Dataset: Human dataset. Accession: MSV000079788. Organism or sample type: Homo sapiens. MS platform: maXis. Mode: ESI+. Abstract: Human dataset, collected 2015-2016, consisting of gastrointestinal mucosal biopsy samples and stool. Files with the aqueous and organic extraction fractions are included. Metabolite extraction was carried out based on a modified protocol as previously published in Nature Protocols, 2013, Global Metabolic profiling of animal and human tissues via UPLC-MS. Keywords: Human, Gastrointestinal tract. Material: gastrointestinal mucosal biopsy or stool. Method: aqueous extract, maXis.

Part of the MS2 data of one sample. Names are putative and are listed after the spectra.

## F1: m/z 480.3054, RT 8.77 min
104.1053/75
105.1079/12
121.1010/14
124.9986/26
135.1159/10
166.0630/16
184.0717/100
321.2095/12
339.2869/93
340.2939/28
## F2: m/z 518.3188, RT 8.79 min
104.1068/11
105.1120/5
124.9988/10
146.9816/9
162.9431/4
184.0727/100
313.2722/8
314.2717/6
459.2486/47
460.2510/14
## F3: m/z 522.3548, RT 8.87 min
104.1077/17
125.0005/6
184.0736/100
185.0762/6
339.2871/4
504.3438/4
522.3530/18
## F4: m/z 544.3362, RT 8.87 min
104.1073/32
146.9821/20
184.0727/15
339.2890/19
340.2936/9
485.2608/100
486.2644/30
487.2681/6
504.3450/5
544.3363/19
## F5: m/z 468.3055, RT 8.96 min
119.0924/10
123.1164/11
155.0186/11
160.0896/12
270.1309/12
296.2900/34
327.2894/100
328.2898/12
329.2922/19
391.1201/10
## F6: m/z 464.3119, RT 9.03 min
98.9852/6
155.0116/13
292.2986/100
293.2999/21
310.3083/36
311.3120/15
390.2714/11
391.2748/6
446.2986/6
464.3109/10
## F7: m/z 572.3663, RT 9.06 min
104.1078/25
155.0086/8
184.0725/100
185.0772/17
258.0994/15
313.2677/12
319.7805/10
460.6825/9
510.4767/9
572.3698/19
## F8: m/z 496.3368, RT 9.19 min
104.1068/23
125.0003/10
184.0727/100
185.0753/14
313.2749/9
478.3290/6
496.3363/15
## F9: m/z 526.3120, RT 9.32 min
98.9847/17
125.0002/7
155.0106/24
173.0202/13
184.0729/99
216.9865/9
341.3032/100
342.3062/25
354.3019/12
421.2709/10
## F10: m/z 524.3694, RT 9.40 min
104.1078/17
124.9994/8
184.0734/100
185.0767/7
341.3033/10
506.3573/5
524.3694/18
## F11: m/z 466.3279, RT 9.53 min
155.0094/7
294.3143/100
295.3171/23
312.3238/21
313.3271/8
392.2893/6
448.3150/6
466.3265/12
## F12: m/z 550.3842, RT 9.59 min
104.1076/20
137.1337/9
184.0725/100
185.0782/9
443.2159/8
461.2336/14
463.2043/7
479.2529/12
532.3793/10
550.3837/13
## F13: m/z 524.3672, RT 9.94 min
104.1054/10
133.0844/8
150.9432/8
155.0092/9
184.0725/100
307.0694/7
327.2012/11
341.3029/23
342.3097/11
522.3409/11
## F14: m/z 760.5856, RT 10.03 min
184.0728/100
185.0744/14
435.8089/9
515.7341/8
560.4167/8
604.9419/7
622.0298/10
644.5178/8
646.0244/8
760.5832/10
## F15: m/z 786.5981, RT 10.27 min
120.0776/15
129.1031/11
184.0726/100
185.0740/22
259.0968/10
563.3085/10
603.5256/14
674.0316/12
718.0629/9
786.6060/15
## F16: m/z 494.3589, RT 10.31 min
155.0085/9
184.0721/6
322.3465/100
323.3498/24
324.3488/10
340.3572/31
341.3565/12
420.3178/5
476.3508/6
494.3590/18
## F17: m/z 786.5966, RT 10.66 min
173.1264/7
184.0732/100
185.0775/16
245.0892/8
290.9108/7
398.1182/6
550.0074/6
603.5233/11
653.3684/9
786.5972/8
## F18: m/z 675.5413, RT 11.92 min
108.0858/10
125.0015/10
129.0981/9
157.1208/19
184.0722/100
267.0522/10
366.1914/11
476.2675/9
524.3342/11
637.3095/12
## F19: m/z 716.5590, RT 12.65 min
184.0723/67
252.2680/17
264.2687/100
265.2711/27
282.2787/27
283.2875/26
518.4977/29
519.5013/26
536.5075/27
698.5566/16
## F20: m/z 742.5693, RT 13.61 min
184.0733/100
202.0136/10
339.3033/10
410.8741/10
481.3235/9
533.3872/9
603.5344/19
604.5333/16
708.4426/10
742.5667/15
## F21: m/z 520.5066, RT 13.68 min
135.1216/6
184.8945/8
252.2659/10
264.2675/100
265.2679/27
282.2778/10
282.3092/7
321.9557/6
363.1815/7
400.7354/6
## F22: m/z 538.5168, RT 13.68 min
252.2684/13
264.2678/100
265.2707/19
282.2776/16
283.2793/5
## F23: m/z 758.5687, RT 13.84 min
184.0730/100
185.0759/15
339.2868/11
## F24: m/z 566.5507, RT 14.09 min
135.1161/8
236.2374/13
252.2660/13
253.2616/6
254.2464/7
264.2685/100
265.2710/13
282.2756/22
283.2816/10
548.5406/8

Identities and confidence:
F1 (480.3054): The ion is C23H47NO7P+. Confidence 1.00.
Peak formulas, by exact mass: 339.2869 = C21H39O3+; 184.0717 = C5H15NO4P+; 166.0630 = C5H13NO3P+; 135.1159 = C10H15+; 124.9986 = C2H6O4P+; 121.1010 = C9H13+; 104.1053 = C5H14NO+
F2 (518.3188): The ion is C24H50NNaO7P+. Likely class: Glycerophospholipids. Confidence 1.00.
Peak formulas, by exact mass: 459.2486 = C21H41NaO7P+ loss of C3H9N; 313.2722 = C19H37O3+; 146.9816 = C2H5NaO4P+; 104.1068 = C5H14NO+
F3 (522.3548): Fragments are those of a lysophosphatidylcholine. Mass fits LPC 18:1, C26H52NO7P, as [M+H]+. The chain is known only by its carbons and double bonds.
Peak formulas, by exact mass: 522.3530 = precursor; 504.3438 = C26H51NO6P+ loss of H2O; 339.2871 = C21H39O3+; 125.0005 = C2H6O4P+; 104.1077 = C5H14NO+
F4 (544.3362): C26H52NNaO7P+; most likely C26H52NO7P as [M+Na]+. No structure assigned.
Peak formulas, by exact mass: 544.3363 = precursor; 485.2608 = C23H43NaO7P+ loss of C3H9N; 339.2890 = C21H39O3+; 146.9821 = C2H5NaO4P+; 104.1073 = C5H14NO+
F5 (468.3055): Level 3: LPE 17:0 | C22H46NO7P | [M+H]+.
Peak formulas, by exact mass: 327.2894 = C20H39O3+; 123.1164 = C9H15+
F6 (464.3119): C23H47NO6P+; most likely C23H46NO6P as [M+H]+. No structure assigned. Likely class: Glycerophospholipids.
Chance of each structure for C23H46NO6P [M+H]+: CCCCCC=CCC=CCCCCCCCCNCCOP(=O)(O)OCC(O)CO (in silico) (14%); other (86%)
Peak formulas, by exact mass: 464.3109 = precursor; 446.2986 = C23H45NO5P+ loss of H2O; 310.3083 = C20H40NO+; 292.2986 = C20H38N+; 98.9852 = H4O4P+
F7 (572.3663): LPC 22:4, C30H54NO7P, [M+H]+; lysophosphatidylcholine by its class-specific fragments.
Peak formulas, by exact mass: 572.3698 = precursor; 184.0725 = C5H15NO4P+; 155.0086 = C3H8O5P+; 104.1078 = C5H14NO+
F8 (496.3368): lysophosphatidylcholine; LPC 16:0; C24H50NO7P; [M+H]+. Branching and the place of the chain on the backbone are not determined.
Peak formulas, by exact mass: 496.3363 = precursor; 478.3290 = C24H49NO6P+ loss of H2O; 184.0727 = C5H15NO4P+; 125.0003 = C2H6O4P+; 104.1068 = C5H14NO+
F9 (526.3120): [M+H]+ of LPS 18:0, C24H48NO9P. Confidence 0.92.
Peak formulas, by exact mass: 421.2709 = C21H42O6P+; 354.3019 = C21H40NO3+; 341.3032 = C21H41O3+; 184.0729 = C5H15NO4P+; 173.0202 = C3H10O6P+; 155.0106 = C3H8O5P+; 125.0002 = C2H6O4P+; 98.9847 = H4O4P+
F10 (524.3694): Fragments are those of a lysophosphatidylcholine. Mass fits LPC 18:0, C26H54NO7P, as [M+H]+. The spectrum gives chain length, not branching or attachment site.
Peak formulas, by exact mass: 524.3694 = precursor; 506.3573 = C26H53NO6P+ loss of H2O; 341.3033 = C21H41O3+; 184.0734 = C5H15NO4P+; 124.9994 = C2H6O4P+; 104.1078 = C5H14NO+
F11 (466.3279): C23H49NO6P+; most likely C23H48NO6P as [M+H]+. No structure assigned. Confidence 0.98.
Chance of each structure for C23H48NO6P [M+H]+: CCCCCCCCC=CCCCCCCCCNCCOP(=O)(O)OCC(O)CO (in silico) (9%); other (91%)
Peak formulas, by exact mass: 466.3265 = precursor; 448.3150 = C23H47NO5P+ loss of H2O; 392.2893 = C20H43NO4P+ loss of C3H6O2; 312.3238 = C20H42NO+; 294.3143 = C20H40N+; 155.0094 = C3H8O5P+
F12 (550.3842): Level 3: LPC 20:1 | C28H56NO7P | [M+H]+. The chain is known only by its carbons and double bonds.
Peak formulas, by exact mass: 550.3837 = precursor; 184.0725 = C5H15NO4P+; 104.1076 = C5H14NO+
F13 (524.3672): [M+H]+ of LPC 18:0, C26H54NO7P (rule-based lipid annotation). Branching and the place of the chain on the backbone are not determined.
Peak formulas, by exact mass: 341.3029 = C21H41O3+; 184.0725 = C5H15NO4P+; 155.0092 = C3H8O5P+; 150.9432 = C2O6P+; 104.1054 = C5H14NO+
F14 (760.5856): phosphatidylcholine; PC 34:1; C42H82NO8P; [M+H]+. Sum composition; the individual chains are not resolved.
Peak formulas, by exact mass: 760.5832 = precursor; 184.0728 = C5H15NO4P+
F15 (786.5981): Lipid: PC 36:2 (C44H84NO8P, [M+H]+). Only the total of carbons and double bonds is known.
Peak formulas, by exact mass: 786.6060 = precursor; 259.0968 = C15H15O4+; 184.0726 = C5H15NO4P+
F16 (494.3589): [M+H]+ of LPE O-20:1, C25H52NO6P.
Peak formulas, by exact mass: 494.3590 = precursor; 476.3508 = C25H51NO5P+ loss of H2O; 340.3572 = C22H46NO+; 322.3465 = C22H44N+; 184.0721 = C5H15NO4P+
F17 (786.5966): Level 3: PC 36:2 | C44H84NO8P | [M+H]+.
Peak formulas, by exact mass: 786.5972 = precursor; 184.0732 = C5H15NO4P+
F18 (675.5413): Fragments are those of a sphingomyelin. Mass fits SM 32:1;O2, C37H75N2O6P, as [M+H]+. Only the total of carbons and double bonds is known.
Peak formulas, by exact mass: 184.0722 = C5H15NO4P+; 157.1208 = C9H17O2+
F19 (716.5590): ether phosphatidylcholine; PC O-32:2; C40H78NO7P; [M+H]+. Sum composition; the individual chains are not resolved.
Peak formulas, by exact mass: 282.2787 = C18H36NO+; 264.2687 = C18H34N+; 252.2680 = C17H34N+; 184.0723 = C5H15NO4P+
F20 (742.5693): Level 3: PC O-34:3 | C42H80NO7P | [M+H]+.
Peak formulas, by exact mass: 742.5667 = precursor; 603.5344 = C39H71O4+; 481.3235 = C24H50O7P+; 339.3033 = C25H39+; 184.0733 = C5H15NO4P+
F21 (520.5066): Cer 18:1;O2/16:0, C34H67NO3, [M+H-H2O]+; ceramide by its class-specific fragments.
Peak formulas, by exact mass: 282.2778 = C18H36NO+; 264.2675 = C18H34N+; 252.2659 = C17H34N+
F22 (538.5168): [M+H]+ of Cer 18:1;O2/16:0, C34H67NO3 (rule-based lipid annotation).
Peak formulas, by exact mass: 282.2776 = C18H36NO+; 264.2678 = C18H34N+; 252.2684 = C17H34N+
F23 (758.5687): PC 34:2, C42H80NO8P, [M+H]+; phosphatidylcholine by its class-specific fragments. Sum composition; the individual chains are not resolved.
Peak formulas, by exact mass: 339.2868 = C21H39O3+; 184.0730 = C5H15NO4P+
F24 (566.5507): Cer 18:1;O2/18:0, C36H71NO3, [M+H]+; ceramide by its class-specific fragments. Double-bond positions are not determined.
Peak formulas, by exact mass: 548.5406 = C36H70NO2+ loss of H2O; 264.2685 = C18H34N+; 254.2464 = C16H32NO+; 252.2660 = C17H34N+; 236.2374 = C16H30N+; 135.1161 = C10H15+
